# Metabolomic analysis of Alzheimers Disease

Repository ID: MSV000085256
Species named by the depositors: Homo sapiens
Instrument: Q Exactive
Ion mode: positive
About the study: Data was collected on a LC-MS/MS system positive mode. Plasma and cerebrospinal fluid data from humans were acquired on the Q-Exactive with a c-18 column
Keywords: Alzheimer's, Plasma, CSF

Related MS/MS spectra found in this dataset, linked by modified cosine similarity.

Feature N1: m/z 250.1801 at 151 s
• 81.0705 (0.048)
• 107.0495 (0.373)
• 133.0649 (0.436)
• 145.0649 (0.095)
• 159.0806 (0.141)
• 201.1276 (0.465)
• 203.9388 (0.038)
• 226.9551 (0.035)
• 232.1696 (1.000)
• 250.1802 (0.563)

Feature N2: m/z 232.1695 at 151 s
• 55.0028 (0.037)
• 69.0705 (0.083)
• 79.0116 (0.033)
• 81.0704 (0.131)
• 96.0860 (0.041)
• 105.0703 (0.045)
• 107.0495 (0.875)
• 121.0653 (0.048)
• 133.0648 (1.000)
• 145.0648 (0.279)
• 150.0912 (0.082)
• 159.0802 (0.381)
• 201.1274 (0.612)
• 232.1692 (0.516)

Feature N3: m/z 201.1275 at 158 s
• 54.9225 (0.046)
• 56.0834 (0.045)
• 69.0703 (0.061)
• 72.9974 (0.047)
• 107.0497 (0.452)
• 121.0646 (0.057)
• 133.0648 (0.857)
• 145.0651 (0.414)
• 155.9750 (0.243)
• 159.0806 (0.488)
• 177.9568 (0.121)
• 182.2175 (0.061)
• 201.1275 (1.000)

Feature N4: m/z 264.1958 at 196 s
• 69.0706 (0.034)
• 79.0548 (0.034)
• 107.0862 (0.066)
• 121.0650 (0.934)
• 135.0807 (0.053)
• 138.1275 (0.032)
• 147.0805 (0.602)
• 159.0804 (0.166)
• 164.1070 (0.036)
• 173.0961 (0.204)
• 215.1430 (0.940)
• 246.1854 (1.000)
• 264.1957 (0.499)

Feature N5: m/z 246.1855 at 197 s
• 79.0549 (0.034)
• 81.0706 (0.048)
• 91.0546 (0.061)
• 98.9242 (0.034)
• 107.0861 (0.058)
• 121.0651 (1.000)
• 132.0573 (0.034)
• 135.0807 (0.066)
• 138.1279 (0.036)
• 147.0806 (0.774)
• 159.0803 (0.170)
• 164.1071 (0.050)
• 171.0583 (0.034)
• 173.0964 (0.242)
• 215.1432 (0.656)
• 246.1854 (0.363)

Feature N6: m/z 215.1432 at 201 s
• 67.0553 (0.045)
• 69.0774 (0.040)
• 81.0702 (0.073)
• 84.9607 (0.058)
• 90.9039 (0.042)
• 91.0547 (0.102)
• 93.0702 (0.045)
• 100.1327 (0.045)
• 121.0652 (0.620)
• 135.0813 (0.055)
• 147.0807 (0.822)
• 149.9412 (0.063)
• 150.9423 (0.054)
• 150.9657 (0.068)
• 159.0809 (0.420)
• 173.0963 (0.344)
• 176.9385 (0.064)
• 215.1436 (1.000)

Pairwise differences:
N4 = N1 +CH2 (14.0157)
N1 = N2 +H2O (18.0106)
N4 = N5 +H2O (18.0103)
N2 = N3 +CH5N (31.0420)
N5 = N6 +CH5N (31.0423)

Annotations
N1: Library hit: N,O-Didesvenlafaxine; C15H23NO2; [M+H]+; CNCC(c1ccc(O)cc1)C1(O)CCCCC1.
N4: C16H25NO2, seen as [M+H]+. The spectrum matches N-Desmethylvenlafaxine, CNCC(c1ccc(OC)cc1)C1(O)CCCCC1 (MSI level 2).
N2: Composition C15H22NO+; not identified further. Possibly an in-source product of N1.
N5: Composition C16H24NO+; not identified further. Likely class: Phenol ethers.
N3: Composition C14H17O+; not identified further.
N6: Composition C15H19O+; not identified further. May be an in-source fragment of N5.
